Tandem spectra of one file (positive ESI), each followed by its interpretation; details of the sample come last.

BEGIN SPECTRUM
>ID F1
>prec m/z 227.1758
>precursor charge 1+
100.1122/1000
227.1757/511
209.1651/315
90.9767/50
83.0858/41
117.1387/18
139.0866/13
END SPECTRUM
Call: The ion is C12H23N2O2+. Eluted at 323 s.
Fragment ions: m/z 83.0858 C6H11+; m/z 100.1122 C6H14N+; m/z 209.1651 C12H21N2O+ loss of H2O; m/z 227.1757 precursor

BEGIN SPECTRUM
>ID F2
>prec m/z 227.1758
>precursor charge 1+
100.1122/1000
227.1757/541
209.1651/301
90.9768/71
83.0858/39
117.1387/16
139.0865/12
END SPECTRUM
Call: The ion is C12H23N2O2+. Eluted at 313 s.
Fragment ions: m/z 100.1122 C6H14N+; m/z 209.1651 C12H21N2O+ loss of H2O; m/z 227.1757 precursor

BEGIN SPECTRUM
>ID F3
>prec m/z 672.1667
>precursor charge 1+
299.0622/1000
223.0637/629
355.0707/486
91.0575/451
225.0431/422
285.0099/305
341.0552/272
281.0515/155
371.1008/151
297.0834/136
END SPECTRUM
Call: Unassigned. Eluted at 370 s.

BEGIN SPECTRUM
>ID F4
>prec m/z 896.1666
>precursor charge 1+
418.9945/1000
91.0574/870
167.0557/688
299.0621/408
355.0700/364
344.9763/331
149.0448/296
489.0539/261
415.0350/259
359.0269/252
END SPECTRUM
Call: No confident match or formula. Eluted at 359 s.

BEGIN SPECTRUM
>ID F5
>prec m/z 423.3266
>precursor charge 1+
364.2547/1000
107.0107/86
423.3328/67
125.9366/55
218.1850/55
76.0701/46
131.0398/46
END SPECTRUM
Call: No confident match or formula. Eluted at 342 s.

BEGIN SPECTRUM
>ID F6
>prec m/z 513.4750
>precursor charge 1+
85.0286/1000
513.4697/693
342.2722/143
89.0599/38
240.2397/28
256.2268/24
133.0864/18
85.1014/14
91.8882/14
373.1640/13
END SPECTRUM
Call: Not annotated. Eluted at 342 s.

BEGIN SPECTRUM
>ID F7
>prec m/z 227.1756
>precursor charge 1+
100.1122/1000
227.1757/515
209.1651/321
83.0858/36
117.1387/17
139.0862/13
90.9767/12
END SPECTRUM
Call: The ion is C12H23N2O2+. Eluted at 355 s.
Fragment ions: m/z 100.1122 C6H14N+; m/z 209.1651 C12H21N2O+ loss of H2O; m/z 227.1757 precursor

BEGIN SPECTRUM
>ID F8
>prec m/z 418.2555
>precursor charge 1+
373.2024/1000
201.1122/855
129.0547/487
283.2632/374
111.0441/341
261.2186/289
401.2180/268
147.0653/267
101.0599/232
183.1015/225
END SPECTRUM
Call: Unassigned. Eluted at 346 s.

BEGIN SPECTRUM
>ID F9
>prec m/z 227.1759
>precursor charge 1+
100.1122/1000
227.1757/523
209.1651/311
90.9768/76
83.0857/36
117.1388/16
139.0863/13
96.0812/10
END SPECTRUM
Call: The ion is C12H23N2O2+. Eluted at 288 s.
Fragment ions: m/z 100.1122 C6H14N+; m/z 209.1651 C12H21N2O+ loss of H2O; m/z 227.1757 precursor

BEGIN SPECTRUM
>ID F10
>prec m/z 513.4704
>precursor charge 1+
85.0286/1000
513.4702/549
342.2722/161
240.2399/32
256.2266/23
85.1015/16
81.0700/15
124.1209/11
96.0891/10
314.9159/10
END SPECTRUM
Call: Unassigned. Eluted at 356 s.

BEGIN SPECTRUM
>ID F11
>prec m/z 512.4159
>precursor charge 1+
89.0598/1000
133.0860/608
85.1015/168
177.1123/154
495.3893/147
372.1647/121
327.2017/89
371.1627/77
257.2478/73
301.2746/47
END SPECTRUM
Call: The ion is C26H58NO8+. Class: Organooxygen compounds. Eluted at 332 s.
Fragment ions: m/z 85.1015 C6H13+; m/z 89.0598 C4H9O2+; m/z 133.0860 C6H13O3+; m/z 177.1123 C8H17O4+; m/z 257.2478 C16H33O2+; m/z 327.2017 C14H31O8+; m/z 495.3893 C26H55O8+ loss of NH3

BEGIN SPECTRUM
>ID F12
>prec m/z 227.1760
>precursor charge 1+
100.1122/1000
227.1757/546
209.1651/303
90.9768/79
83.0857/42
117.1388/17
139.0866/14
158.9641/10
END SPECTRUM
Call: The ion is C12H23N2O2+. Eluted at 303 s.
Fragment ions: m/z 83.0857 C6H11+; m/z 100.1122 C6H14N+; m/z 209.1651 C12H21N2O+ loss of H2O; m/z 227.1757 precursor

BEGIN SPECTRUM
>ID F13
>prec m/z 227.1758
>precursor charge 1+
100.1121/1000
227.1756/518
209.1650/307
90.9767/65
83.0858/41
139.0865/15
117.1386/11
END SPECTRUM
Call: The ion is C12H23N2O2+. Eluted at 318 s.
Fragment ions: m/z 83.0858 C6H11+; m/z 100.1121 C6H14N+; m/z 209.1650 C12H21N2O+ loss of H2O; m/z 227.1756 precursor

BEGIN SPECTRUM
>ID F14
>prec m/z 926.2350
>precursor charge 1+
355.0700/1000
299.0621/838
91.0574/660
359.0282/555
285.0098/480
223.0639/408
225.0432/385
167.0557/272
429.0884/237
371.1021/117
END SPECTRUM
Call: Unknown. Eluted at 358 s.

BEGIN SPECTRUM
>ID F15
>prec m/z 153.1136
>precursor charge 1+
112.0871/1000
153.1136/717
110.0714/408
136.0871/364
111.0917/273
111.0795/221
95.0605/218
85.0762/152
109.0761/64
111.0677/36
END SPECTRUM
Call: The ion is C7H13N4+. Eluted at 369 s.
Fragment ions: m/z 85.0762 C4H9N2+ loss of C3H4N2; m/z 95.0605 C5H7N2+ loss of C2H6N2; m/z 109.0761 C6H9N2+ loss of CH4N2; m/z 110.0714 C5H8N3+ loss of C2H5N; m/z 111.0917 C6H11N2+ loss of CH2N2; m/z 112.0871 C5H10N3+ loss of C2H3N; m/z 136.0871 C7H10N3+ loss of NH3; m/z 153.1136 precursor

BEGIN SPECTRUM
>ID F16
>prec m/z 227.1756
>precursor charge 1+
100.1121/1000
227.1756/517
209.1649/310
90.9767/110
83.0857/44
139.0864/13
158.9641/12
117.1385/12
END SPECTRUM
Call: The ion is C12H23N2O2+. Eluted at 344 s.
Fragment ions: m/z 83.0857 C6H11+; m/z 100.1121 C6H14N+; m/z 209.1649 C12H21N2O+ loss of H2O; m/z 227.1756 precursor

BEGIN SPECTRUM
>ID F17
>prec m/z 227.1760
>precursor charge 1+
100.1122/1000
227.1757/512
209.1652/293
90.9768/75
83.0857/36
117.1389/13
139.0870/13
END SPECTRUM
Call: The ion is C12H23N2O2+. Eluted at 308 s.
Fragment ions: m/z 100.1122 C6H14N+; m/z 209.1652 C12H21N2O+ loss of H2O; m/z 227.1757 precursor

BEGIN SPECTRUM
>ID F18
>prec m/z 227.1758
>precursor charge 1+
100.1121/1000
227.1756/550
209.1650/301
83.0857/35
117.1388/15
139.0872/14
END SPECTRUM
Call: The ion is C12H23N2O2+. Eluted at 360 s.
Fragment ions: m/z 100.1121 C6H14N+; m/z 209.1650 C12H21N2O+ loss of H2O; m/z 227.1756 precursor

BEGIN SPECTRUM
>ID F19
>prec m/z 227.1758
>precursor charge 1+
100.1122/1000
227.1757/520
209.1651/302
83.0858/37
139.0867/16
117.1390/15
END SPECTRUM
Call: The ion is C12H23N2O2+. Eluted at 366 s.
Fragment ions: m/z 100.1122 C6H14N+; m/z 209.1651 C12H21N2O+ loss of H2O; m/z 227.1757 precursor

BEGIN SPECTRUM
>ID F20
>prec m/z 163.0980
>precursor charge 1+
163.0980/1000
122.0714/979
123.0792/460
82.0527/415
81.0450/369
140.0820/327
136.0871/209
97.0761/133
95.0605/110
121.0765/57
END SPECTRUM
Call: The ion is C8H11N4+. Eluted at 365 s.
Fragment ions: m/z 81.0450 C4H5N2+ loss of C4H6N2; m/z 95.0605 C5H7N2+ loss of C3H4N2; m/z 97.0761 C5H9N2+ loss of C3H2N2; m/z 121.0765 C7H9N2+ loss of CH2N2; m/z 122.0714 C6H8N3+ loss of C2H3N; m/z 123.0792 C6H9N3+•; m/z 136.0871 C7H10N3+ loss of HCN; m/z 163.0980 precursor

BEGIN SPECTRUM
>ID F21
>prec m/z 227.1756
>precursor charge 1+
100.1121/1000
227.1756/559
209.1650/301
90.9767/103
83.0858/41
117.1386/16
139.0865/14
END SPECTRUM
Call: The ion is C12H23N2O2+. Eluted at 339 s.
Fragment ions: m/z 83.0858 C6H11+; m/z 100.1121 C6H14N+; m/z 209.1650 C12H21N2O+ loss of H2O; m/z 227.1756 precursor

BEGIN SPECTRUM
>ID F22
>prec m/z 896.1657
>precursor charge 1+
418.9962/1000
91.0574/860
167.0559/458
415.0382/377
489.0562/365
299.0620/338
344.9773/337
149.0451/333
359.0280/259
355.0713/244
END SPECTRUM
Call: Unassigned. Eluted at 367 s.

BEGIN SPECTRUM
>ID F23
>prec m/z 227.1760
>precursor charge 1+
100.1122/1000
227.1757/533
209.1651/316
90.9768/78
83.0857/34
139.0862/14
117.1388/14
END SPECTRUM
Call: The ion is C12H23N2O2+. Eluted at 298 s.
Fragment ions: m/z 100.1122 C6H14N+; m/z 209.1651 C12H21N2O+ loss of H2O; m/z 227.1757 precursor

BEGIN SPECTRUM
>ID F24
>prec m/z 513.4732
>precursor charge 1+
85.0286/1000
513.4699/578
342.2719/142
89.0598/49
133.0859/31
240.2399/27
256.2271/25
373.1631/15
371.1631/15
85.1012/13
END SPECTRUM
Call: No annotation. Eluted at 341 s.

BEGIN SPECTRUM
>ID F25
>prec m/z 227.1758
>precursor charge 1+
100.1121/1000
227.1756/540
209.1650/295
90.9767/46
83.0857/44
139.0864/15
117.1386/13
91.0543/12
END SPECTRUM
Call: The ion is C12H23N2O2+. Eluted at 329 s.
Fragment ions: m/z 83.0857 C6H11+; m/z 100.1121 C6H14N+; m/z 209.1650 C12H21N2O+ loss of H2O; m/z 227.1756 precursor

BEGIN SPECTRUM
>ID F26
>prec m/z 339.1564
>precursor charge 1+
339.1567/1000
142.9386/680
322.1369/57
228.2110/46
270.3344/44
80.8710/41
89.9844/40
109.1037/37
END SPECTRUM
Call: Unknown. Eluted at 318 s.

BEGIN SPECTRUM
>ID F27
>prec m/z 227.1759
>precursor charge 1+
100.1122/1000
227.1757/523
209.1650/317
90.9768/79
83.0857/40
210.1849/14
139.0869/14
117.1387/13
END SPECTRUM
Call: The ion is C12H23N2O2+. Eluted at 334 s.
Fragment ions: m/z 100.1122 C6H14N+; m/z 209.1650 C12H21N2O+ loss of H2O; m/z 227.1757 precursor

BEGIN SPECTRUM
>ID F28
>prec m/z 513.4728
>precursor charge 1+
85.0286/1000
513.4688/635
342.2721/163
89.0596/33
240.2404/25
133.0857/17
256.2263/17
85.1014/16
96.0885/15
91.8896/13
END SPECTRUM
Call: Not annotated. Eluted at 343 s.

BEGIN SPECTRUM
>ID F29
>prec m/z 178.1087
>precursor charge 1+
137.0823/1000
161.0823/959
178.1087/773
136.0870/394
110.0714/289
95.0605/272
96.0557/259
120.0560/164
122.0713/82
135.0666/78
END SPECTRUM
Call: The ion is C8H12N5+. Eluted at 363 s.
Fragment ions: m/z 95.0605 C5H7N2+ loss of C3H5N3; m/z 96.0557 C4H6N3+ loss of C4H6N2; m/z 110.0714 C5H8N3+ loss of C3H4N2; m/z 120.0560 C6H6N3+ loss of C2H6N2; m/z 122.0713 C6H8N3+ loss of C2H4N2; m/z 135.0666 C6H7N4+ loss of C2H5N; m/z 136.0870 C7H10N3+ loss of CH2N2; m/z 137.0823 C6H9N4+ loss of C2H3N; m/z 161.0823 C8H9N4+ loss of NH3; m/z 178.1087 precursor

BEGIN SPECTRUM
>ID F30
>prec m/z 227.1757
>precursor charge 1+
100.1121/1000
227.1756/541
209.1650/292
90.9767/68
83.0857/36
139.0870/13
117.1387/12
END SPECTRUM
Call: The ion is C12H23N2O2+. Eluted at 350 s.
Fragment ions: m/z 100.1121 C6H14N+; m/z 209.1650 C12H21N2O+ loss of H2O; m/z 227.1756 precursor

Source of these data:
MS platform: Q Exactive
Study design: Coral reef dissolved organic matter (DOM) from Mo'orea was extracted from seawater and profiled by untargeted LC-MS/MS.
Method: Q Exactive LC-MS/MS, PPL extract
Run type: blank
Data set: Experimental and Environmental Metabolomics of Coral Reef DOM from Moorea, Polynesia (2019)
